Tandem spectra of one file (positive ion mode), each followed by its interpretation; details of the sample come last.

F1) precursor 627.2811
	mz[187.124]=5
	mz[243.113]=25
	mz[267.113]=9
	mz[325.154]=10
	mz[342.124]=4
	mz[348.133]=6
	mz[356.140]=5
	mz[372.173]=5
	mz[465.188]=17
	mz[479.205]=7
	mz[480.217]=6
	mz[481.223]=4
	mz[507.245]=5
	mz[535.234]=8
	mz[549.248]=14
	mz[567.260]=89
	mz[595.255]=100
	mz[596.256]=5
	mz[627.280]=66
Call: Main product ions: 595.255 C34H35N4O6+, 567.260 C33H35N4O5+. Ion C35H39N4O7+, likely [M+H]+ of C35H38N4O7; structure open. Energy setting: 27.5.
Possible structures for C35H38N4O7 [M+H]+ (probability): 0.11 C=CC1=C(C)C(=CC2=NC(=C3c4[nH]c(Cc5[nH]c(C=O)c(C)c5CC)c(C)c4C(=O)C3C(=O)OC)C(CCC(=O)O)C2C)NC1=O; 0.89 none of these

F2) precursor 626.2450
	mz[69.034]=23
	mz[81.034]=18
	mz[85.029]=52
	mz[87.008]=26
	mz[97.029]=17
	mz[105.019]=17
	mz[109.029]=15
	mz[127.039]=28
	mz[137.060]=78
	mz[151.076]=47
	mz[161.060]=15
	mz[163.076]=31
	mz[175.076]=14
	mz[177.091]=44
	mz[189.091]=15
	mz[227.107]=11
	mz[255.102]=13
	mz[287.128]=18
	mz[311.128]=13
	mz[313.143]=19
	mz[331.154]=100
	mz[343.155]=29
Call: Main product ions: 331.154 C19H23O5+, 177.091 C11H13O2+, 163.076 C10H11O2+, 151.076 C9H11O2+, 137.060 C8H9O2+, 85.029 C4H5O2+. Ion C29H40NO14+, likely [M+NH4]+ of C29H36O14; structure open. Energy setting: 27.5.
Possible structures for C29H36O14 [M+NH4]+ (probability): 0.18 COc1cc(C2Oc3c(OC)cc(CCCO)cc3C2COC2OC(COC(=O)CC(=O)O)C(O)C(O)C2O)ccc1O (in silico); 0.82 none of these

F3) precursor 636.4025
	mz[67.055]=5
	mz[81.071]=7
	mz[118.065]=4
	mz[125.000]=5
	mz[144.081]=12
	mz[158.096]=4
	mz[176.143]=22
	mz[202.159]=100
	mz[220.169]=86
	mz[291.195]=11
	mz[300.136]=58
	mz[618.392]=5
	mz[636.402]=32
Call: Assigned ions: 300.136 C14H23NO4P+, 291.195 C18H27O3+, 220.169 C14H22NO+, 202.159 C14H20N+, 176.143 C12H18N+, 144.081 C10H10N+. Ion C35H59NO7P+; neutral C35H58NO7P, RDBE 8; structure open. Energy setting: 27.5.

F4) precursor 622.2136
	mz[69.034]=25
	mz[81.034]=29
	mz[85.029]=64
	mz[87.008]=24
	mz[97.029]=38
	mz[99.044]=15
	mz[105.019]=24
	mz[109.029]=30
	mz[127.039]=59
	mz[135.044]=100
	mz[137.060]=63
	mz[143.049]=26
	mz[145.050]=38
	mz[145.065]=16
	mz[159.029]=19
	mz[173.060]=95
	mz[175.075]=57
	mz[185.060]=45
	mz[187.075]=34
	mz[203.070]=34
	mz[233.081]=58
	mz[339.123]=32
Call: Main product ions: 173.060 C11H9O2+, 135.044 C8H7O2+, 85.029 C4H5O2+. Ion C29H36NO14+, likely [M+NH4]+ of C29H32O14; structure open. Likely class: Lignan glycosides. Energy setting: 27.5.
Possible structures for C29H32O14 [M+NH4]+ (probability): 0.19 COc1cc(C2OCC3C(c4ccc5c(c4)OCO5)OCC23)ccc1OC1OC(COC(=O)CC(=O)O)C(O)C(O)C1O (in silico); 0.81 none of these

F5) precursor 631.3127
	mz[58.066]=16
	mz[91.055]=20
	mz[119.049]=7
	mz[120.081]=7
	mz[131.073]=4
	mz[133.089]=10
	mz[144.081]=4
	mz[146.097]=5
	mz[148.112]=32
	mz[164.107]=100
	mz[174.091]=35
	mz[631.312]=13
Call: The ion is C35H43N4O7+. Energy setting: 27.5.

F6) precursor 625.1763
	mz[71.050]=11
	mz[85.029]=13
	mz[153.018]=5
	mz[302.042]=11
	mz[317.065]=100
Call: Assigned ions: 317.065 C16H13O7+, 85.029 C4H5O2+, 71.050 C4H7O+. The ion is C28H33O16+. Energy setting: 27.5.

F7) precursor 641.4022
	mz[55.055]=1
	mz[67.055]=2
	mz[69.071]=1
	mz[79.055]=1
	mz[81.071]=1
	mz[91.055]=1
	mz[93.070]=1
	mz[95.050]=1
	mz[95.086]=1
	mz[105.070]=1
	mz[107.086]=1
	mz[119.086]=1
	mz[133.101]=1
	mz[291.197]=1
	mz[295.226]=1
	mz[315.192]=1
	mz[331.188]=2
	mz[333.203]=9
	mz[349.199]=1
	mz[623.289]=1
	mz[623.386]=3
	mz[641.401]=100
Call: Fragment formulas: 333.203 C18H30NaO4+, 331.188 C18H28NaO4+, 67.055 C5H7+. Ion C36H58NaO8+, likely [M+Na]+ of C36H58O8; structure open. Energy setting: 27.5.

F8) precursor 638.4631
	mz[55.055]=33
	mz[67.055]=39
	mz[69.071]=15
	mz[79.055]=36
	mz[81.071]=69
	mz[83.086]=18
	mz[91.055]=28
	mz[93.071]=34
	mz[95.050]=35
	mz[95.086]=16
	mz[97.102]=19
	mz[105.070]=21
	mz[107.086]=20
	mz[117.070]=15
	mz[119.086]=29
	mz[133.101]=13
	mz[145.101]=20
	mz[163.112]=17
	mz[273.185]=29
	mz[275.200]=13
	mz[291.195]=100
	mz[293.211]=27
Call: Fragments: 291.195 C18H27O3+, 81.071 C6H9+. Ion C36H64NO8+, likely [M+NH4]+ of C36H60O8; structure open. Energy setting: 27.5.

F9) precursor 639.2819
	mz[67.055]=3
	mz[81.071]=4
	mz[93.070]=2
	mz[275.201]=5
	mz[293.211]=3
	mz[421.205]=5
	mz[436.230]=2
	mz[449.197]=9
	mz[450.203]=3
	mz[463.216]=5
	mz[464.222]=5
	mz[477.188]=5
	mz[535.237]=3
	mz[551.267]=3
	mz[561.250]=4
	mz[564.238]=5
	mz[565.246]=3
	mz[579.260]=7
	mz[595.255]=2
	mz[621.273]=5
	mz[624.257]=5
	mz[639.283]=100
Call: Peaks explained: 579.260 C34H35N4O5+, 463.216 C34H27N2+, 275.201 C18H27O2+. Ion C36H39N4O7+, likely [M+H]+ of C36H38N4O7; structure open. Energy setting: 27.5.

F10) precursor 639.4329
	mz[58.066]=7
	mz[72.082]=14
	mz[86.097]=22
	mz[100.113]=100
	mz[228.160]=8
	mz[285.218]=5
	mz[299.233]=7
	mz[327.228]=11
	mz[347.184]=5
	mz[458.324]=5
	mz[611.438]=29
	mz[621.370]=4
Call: Main product ions: 611.438 C32H59N4O7+, 100.113 C6H14N+, 86.097 C5H12N+. Ion C33H59N4O8+, likely [M+H]+ of C33H58N4O8; structure open. Likely class: Peptidomimetics. Energy setting: 27.5.
Possible structures for C33H58N4O8 [M+H]+ (probability): 0.30 Sporidesmolide-I, CC(C)CC1N=C(O)C(C(C)C)N=C(O)C(C(C)C)OC(=O)C(CC(C)C)N(C)C(=O)C(C(C)C)N=C(O)C(C(C)C)OC1=O; 0.15 CC(C)CC1NC(=O)C(C(C)C)NC(=O)CC(C)COC(=O)C(CC(C)C)N(C)C(=O)C(C(C)C)NC(=O)C(C(C)C)OC1=O; 0.55 none of these

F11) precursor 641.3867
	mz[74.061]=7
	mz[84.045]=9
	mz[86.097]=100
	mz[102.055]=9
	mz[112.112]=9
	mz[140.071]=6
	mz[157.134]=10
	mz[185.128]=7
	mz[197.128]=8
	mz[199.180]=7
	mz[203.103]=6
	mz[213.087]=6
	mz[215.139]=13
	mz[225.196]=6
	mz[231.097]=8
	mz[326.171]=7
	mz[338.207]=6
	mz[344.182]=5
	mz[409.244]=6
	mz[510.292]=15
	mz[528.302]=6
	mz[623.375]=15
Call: Fragment formulas: 623.375 C30H51N6O8+, 510.292 C24H40N5O7+, 215.139 C10H19N2O3+, 157.134 C8H17N2O+, 86.097 C5H12N+, 84.045 C4H6NO+. Ion C30H53N6O9+, likely [M+H]+ of C30H52N6O9; structure open. Energy setting: 27.5.

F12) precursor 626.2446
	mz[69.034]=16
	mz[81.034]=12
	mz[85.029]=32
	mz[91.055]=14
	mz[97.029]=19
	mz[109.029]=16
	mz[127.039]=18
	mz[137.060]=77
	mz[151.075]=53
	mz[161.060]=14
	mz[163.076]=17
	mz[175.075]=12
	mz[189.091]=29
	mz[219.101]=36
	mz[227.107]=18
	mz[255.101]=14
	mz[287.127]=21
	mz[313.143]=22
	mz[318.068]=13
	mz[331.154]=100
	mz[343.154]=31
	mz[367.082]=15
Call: Main product ions: 331.154 C19H23O5+, 151.075 C9H11O2+, 137.060 C8H9O2+. Ion C29H40NO14+, likely [M+NH4]+ of C29H36O14; structure open. Energy setting: 27.5.
Possible structures for C29H36O14 [M+NH4]+ (probability): 0.18 COc1cc(C2Oc3c(OC)cc(CCCO)cc3C2COC2OC(COC(=O)CC(=O)O)C(O)C(O)C2O)ccc1O (in silico); 0.82 none of these

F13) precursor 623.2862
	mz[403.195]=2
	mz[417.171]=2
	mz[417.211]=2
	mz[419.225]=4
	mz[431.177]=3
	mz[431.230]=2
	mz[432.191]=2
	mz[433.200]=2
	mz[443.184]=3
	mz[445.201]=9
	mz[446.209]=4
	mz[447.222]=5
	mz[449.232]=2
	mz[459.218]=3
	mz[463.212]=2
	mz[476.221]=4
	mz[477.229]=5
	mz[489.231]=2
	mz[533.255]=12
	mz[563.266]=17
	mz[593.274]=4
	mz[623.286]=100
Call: Assigned ions: 563.266 C34H35N4O4+, 533.255 C33H33N4O3+, 445.201 C28H29O5+. Ion C36H39N4O6+, likely [M+H]+ of C36H38N4O6; structure open. Energy setting: 27.5.

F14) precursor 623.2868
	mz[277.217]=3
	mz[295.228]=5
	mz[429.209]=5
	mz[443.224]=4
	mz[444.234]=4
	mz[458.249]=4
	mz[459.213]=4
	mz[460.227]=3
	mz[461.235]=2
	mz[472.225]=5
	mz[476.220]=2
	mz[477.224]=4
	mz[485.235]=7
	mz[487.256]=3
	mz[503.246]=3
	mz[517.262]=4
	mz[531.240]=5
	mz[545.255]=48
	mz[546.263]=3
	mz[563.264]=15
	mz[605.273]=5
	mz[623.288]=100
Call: Fragments: 545.255 C34H33N4O3+, 485.235 C32H29N4O+. Ion C36H39N4O6+, likely [M+H]+ of C36H38N4O6; structure open. Likely class: Tetrapyrroles and derivatives. Energy setting: 27.5.
Possible structures for C36H38N4O6 [M+H]+ (probability): 0.10 C=Cc1c(C)c2cc3nc(cc4nc(cc5[nH]c(cc1[nH]2)c(C)c5CCC(=O)O)C(CCC(=O)O)=C4C)C(C)=C3C(C)OC(C)=O; 0.05 C=Cc1c(C)c2cc3nc(cc4nc(cc5[nH]c(cc1[nH]2)c(C)c5C(C)OC(C)=O)C(C)=C4CCC(=O)O)C(CCC(=O)O)=C3C; 0.85 none of these

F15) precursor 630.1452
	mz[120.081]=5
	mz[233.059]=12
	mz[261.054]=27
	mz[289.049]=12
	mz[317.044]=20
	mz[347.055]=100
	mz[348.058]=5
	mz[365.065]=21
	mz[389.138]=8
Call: Fragments: 365.065 C20H13O7+, 347.055 C20H11O6+, 261.054 C17H9O3+. Ion C29H28NO15+, likely [M+NH4]+ of C29H24O15; structure open. Energy setting: 27.5.
Possible structures for C29H24O15 [M+NH4]+ (probability): 0.13 O=C(O)CC(=O)OCC1OC(Oc2c3c(c(-c4ccc5c(c4)OCO5)c4cc5c(cc24)OCO5)C(=O)OC3)C(O)C(O)C1O (in silico); 0.06 O=C(O)CC(=O)OCC1OC(Oc2c3c(c(-c4ccc5c(c4)OCO5)c4c5c(ccc24)OCO5)C(=O)OC3)C(O)C(O)C1O (in silico); 0.81 none of these

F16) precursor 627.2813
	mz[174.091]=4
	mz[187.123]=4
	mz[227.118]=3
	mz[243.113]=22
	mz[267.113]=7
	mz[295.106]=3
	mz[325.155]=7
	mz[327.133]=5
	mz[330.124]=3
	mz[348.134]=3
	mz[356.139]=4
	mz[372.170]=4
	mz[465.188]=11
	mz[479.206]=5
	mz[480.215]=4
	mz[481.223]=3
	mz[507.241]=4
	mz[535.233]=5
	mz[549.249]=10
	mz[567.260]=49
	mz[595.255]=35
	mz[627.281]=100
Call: Fragments: 595.255 C34H35N4O6+, 567.260 C33H35N4O5+, 549.249 C33H33N4O4+, 325.155 C19H21N2O3+, 267.113 C16H15N2O2+, 243.113 C14H15N2O2+. Ion C35H39N4O7+, likely [M+H]+ of C35H38N4O7; structure open. Energy setting: 27.5.
Possible structures for C35H38N4O7 [M+H]+ (probability): 0.11 C=CC1=C(C)C(=CC2=NC(=C3c4[nH]c(Cc5[nH]c(C=O)c(C)c5CC)c(C)c4C(=O)C3C(=O)OC)C(CCC(=O)O)C2C)NC1=O; 0.89 none of these

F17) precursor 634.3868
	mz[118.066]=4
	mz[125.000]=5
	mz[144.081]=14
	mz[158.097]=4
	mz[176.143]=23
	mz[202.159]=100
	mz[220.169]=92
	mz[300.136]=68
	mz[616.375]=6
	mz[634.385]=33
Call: Main product ions: 300.136 C14H23NO4P+, 220.169 C14H22NO+, 202.159 C14H20N+. Formula only (level 4): C35H56NO7P, [M+H]+. Energy setting: 27.5.

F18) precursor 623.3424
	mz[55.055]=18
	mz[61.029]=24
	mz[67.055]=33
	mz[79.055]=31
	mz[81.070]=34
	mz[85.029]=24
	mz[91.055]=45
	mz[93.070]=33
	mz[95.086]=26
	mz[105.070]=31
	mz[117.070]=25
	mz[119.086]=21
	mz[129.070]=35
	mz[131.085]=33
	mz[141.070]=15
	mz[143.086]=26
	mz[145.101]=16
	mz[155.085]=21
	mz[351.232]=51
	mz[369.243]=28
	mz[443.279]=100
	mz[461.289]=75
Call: The ion is C33H51O11+. Energy setting: 27.5.

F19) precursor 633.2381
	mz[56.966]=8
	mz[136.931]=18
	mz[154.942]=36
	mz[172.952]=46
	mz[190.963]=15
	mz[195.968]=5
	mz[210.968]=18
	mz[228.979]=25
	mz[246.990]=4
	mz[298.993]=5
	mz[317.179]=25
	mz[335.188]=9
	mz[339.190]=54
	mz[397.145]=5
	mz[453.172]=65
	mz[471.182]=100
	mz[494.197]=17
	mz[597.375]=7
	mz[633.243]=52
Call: Unassigned. Energy setting: 27.5.

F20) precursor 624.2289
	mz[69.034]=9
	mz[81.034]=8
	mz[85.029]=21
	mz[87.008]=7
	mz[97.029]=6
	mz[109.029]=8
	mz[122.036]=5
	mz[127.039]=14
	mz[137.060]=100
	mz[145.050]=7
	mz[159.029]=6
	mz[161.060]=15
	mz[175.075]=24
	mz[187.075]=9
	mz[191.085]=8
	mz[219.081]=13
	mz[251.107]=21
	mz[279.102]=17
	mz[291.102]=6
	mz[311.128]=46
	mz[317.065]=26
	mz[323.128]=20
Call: Ion C29H38NO14+, likely [M+NH4]+ of C29H34O14; structure open. Energy setting: 27.5.

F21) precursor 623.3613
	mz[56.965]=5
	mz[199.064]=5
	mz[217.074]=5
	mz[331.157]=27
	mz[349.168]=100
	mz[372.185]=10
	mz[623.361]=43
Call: No confident match or formula. Energy setting: 27.5.

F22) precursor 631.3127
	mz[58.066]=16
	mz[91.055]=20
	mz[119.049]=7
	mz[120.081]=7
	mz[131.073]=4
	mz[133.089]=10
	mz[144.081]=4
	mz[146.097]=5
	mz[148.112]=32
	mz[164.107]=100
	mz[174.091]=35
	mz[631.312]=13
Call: Main product ions: 174.091 C11H12NO+, 164.107 C10H14NO+, 148.112 C10H14N+. The ion is C35H43N4O7+. Energy setting: 27.5.

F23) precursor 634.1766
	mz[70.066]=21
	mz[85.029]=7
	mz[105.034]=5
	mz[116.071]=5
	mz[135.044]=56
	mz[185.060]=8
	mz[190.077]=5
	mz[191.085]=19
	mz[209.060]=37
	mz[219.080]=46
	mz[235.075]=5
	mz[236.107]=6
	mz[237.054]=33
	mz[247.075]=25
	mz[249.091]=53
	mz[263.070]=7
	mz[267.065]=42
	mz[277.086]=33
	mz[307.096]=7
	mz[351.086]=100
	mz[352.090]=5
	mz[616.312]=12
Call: Main product ions: 351.086 C20H15O6+, 249.091 C17H13O2+, 135.044 C8H7O2+. The ion is best explained as C29H32NO15+. Energy setting: 27.5.

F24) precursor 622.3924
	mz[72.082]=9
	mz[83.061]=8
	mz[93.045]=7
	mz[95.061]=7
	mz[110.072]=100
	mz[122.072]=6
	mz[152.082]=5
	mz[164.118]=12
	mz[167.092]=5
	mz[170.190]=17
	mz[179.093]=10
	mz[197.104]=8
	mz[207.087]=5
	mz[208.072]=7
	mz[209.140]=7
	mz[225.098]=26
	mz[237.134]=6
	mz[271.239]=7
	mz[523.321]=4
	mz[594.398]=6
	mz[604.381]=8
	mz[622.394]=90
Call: Main product ions: 170.190 C11H24N+, 164.118 C9H14N3+, 110.072 C5H8N3+. The ion is C30H52N7O7+. Energy setting: 27.5.

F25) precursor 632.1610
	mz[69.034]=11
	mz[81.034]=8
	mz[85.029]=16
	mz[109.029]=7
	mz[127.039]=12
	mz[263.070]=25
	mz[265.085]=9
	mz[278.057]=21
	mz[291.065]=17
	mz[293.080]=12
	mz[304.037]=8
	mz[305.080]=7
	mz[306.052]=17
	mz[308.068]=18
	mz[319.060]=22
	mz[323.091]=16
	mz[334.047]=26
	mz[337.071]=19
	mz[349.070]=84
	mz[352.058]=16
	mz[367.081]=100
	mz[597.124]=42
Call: Peaks explained: 367.081 C20H15O7+, 349.070 C20H13O6+. The ion is C29H30NO15+. Energy setting: 27.5.

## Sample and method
Study organism: Rostellularia procumbens
Acquired on: Q Exactive
Title: Reference metabolome of Rostellularia procumbens, several tissues, redundant spectra removed
